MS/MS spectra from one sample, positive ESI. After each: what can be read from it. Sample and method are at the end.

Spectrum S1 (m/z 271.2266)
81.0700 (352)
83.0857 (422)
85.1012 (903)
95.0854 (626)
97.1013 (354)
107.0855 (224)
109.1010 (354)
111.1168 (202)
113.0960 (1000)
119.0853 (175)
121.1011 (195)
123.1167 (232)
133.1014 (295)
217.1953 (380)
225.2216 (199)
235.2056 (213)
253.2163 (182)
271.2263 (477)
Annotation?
Likely formula C16H30O3 ([M+H]+, ion C16H31O3+). RT 5.1 min.
Peaks:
271.2263 precursor
253.2163 C16H29O2+
235.2056 C16H27O+
225.2216 C15H29O+
217.1953 C16H25+
133.1014 C10H13+
123.1167 C9H15+
121.1011 C9H13+
119.0853 C9H11+
113.0960 C7H13O+
111.1168 C8H15+
109.1010 C8H13+
107.0855 C8H11+
97.1013 C7H13+
95.0854 C7H11+
85.1012 C6H13+
83.0857 C6H11+
81.0700 C6H9+
Ranked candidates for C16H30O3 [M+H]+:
10-keto palmitic acid, CCCCCCC(=O)CCCCCCCCC(=O)O, p=0.27
not listed, p=0.73

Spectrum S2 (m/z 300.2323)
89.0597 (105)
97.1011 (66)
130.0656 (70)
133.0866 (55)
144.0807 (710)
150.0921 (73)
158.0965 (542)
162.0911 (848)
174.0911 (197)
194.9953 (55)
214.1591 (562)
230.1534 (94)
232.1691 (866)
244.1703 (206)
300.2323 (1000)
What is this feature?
The ion is C20H30NO+. RT 5.2 min.
Peaks:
300.2323 precursor
244.1703 C16H22NO+
232.1691 C15H22NO+
230.1534 C15H20NO+
214.1591 C15H20N+
174.0911 C11H12NO+
162.0911 C10H12NO+
158.0965 C11H12N+
150.0921 C9H12NO+
144.0807 C10H10N+
130.0656 C9H8N+
97.1011 C7H13+

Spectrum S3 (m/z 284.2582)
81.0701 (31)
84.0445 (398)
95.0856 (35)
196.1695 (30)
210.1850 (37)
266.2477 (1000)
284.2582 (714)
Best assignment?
Likely formula C17H33NO2 ([M+H]+, ion C17H34NO2+). RT 5.2 min.
Peaks:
284.2582 precursor
266.2477 C17H32NO+
84.0445 C4H6NO+

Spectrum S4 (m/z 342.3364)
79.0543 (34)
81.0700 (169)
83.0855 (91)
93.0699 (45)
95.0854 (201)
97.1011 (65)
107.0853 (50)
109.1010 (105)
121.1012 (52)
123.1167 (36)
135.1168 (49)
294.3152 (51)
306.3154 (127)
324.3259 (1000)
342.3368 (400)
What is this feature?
Likely formula C21H43NO2 ([M+H]+, ion C21H44NO2+). RT 5.2 min.
Peaks:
342.3368 precursor
324.3259 C21H42NO+
306.3154 C21H40N+
294.3152 C20H40N+
135.1168 C10H15+
121.1012 C9H13+
109.1010 C8H13+
107.0853 C8H11+
97.1011 C7H13+
95.0854 C7H11+
93.0699 C7H9+
83.0855 C6H11+
81.0700 C6H9+

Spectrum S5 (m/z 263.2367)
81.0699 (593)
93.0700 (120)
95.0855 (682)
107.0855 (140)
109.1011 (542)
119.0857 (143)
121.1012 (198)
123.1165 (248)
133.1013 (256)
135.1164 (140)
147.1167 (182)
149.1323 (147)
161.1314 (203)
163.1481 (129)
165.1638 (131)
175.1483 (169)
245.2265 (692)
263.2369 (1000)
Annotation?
The ion is C18H31O+. RT 5.2 min.
Peaks:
263.2369 precursor
245.2265 C18H29+
175.1483 C13H19+
165.1638 C12H21+
163.1481 C12H19+
149.1323 C11H17+
147.1167 C11H15+
135.1164 C10H15+
133.1013 C10H13+
123.1165 C9H15+
121.1012 C9H13+
119.0857 C9H11+
109.1011 C8H13+
107.0855 C8H11+
95.0855 C7H11+
93.0700 C7H9+
81.0699 C6H9+

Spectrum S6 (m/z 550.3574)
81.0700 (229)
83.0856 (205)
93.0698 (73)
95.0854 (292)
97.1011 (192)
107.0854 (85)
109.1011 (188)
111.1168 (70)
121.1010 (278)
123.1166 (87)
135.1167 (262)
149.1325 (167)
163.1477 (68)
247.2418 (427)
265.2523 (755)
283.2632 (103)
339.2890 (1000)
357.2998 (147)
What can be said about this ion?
Likely formula C27H48O10 ([M+NH4]+, ion C27H52NO10+). RT 5.3 min.
Peaks:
357.2998 C21H41O4+
339.2890 C21H39O3+
283.2632 C18H35O2+
265.2523 C18H33O+
247.2418 C18H31+
163.1477 C12H19+
149.1325 C11H17+
135.1167 C10H15+
123.1166 C9H15+
121.1010 C9H13+
111.1168 C8H15+
109.1011 C8H13+
107.0854 C8H11+
97.1011 C7H13+
95.0854 C7H11+
93.0698 C7H9+
83.0856 C6H11+
81.0700 C6H9+
Ranked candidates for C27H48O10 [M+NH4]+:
CCCCCCCCC=CCCCCCCCC(=O)OCC(O)COC1OC(C(=O)O)C(O)C(O)C1O (in silico), p=0.06
CCCCCCCCC=CCCCCCCCC(=O)OCC(CO)OC1OC(C(=O)O)C(O)C(O)C1O (in silico), p=0.06
not listed, p=0.88

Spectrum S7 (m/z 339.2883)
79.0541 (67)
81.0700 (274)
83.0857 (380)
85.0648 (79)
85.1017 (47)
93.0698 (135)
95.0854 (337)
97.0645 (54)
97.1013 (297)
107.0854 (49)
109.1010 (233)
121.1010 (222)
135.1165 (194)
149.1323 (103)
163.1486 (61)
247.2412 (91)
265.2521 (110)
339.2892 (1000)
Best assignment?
The ion is C21H39O3+. RT 5.4 min.
Peaks:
339.2892 precursor
265.2521 C18H33O+
247.2412 C18H31+
163.1486 C12H19+
149.1323 C11H17+
135.1165 C10H15+
121.1010 C9H13+
109.1010 C8H13+
107.0854 C8H11+
97.1013 C7H13+
97.0645 C6H9O+
95.0854 C7H11+
93.0698 C7H9+
85.1017 C6H13+
85.0648 C5H9O+
83.0857 C6H11+
81.0700 C6H9+
79.0541 C6H7+

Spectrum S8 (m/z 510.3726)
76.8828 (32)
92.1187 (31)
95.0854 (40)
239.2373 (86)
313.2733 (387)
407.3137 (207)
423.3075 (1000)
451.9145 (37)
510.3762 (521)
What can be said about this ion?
Unassigned. RT 5.4 min.

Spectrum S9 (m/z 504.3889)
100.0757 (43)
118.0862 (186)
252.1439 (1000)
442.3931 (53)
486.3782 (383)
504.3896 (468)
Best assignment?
Formula only (level 4): C27H53NO7, [M+H]+. RT 5.4 min.
Peaks:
504.3896 precursor
486.3782 C27H52NO6+
252.1439 C10H22NO6+
118.0862 C5H12NO2+
100.0757 C5H10NO+

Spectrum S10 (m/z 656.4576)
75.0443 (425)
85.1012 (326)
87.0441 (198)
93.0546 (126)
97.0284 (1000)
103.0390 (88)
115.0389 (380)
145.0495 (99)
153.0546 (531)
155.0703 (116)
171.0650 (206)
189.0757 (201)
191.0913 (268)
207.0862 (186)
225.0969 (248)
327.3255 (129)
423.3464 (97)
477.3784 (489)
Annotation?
Likely formula C32H62O12 ([M+NH4]+, ion C32H66NO12+). RT 5.6 min.
Peaks:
477.3784 C26H53O7+
327.3255 C21H43O2+
225.0969 C8H17O7+
207.0862 C8H15O6+
191.0913 C8H15O5+
189.0757 C8H13O5+
171.0650 C8H11O4+
155.0703 C8H11O3+
153.0546 C8H9O3+
145.0495 C6H9O4+
115.0389 C5H7O3+
103.0390 C4H7O3+
97.0284 C5H5O2+
93.0546 C3H9O3+
87.0441 C4H7O2+
85.1012 C6H13+
75.0443 C3H7O2+

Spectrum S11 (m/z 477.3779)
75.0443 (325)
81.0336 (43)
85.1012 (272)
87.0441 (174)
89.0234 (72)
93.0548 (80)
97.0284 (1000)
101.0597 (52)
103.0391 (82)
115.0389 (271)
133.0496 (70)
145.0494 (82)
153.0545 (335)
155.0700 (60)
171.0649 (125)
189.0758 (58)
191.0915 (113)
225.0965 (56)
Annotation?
The ion is C26H53O7+. RT 5.6 min.
Peaks:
225.0965 C8H17O7+
191.0915 C8H15O5+
189.0758 C8H13O5+
171.0649 C8H11O4+
155.0700 C8H11O3+
153.0545 C8H9O3+
145.0494 C6H9O4+
133.0496 C5H9O4+
115.0389 C5H7O3+
103.0391 C4H7O3+
101.0597 C5H9O2+
97.0284 C5H5O2+
93.0548 C3H9O3+
89.0234 C3H5O3+
87.0441 C4H7O2+
85.1012 C6H13+
81.0336 C5H5O+
75.0443 C3H7O2+

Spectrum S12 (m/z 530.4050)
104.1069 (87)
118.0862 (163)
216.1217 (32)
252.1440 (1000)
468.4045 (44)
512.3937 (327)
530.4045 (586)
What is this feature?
The ion is C29H56NO7+. RT 5.6 min.
Peaks:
530.4045 precursor
512.3937 C29H54NO6+
468.4045 C28H54NO4+
252.1440 C10H22NO6+
118.0862 C5H12NO2+
104.1069 C5H14NO+
Ranked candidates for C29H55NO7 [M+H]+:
CCCCCCCCCC=CCCCCCCCC(=O)OCC(O)COC(OCC[N+](C)(C)C)C(=O)[O-], p=0.37
not listed, p=0.63

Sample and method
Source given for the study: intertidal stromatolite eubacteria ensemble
Instrument: Q Exactive
Preparation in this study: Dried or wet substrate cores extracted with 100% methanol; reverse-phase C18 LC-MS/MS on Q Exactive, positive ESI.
Setting: Lower of pool
Core depth: bottom
Extract: methanol (100%)
Method: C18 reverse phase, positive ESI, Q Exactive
Material: stromatolite substrate core
Time: day 2
Study: South African (Nov 2018) and San Diego (Jan 2019) stromatolites tissue/substrate only ESI+
MassIVE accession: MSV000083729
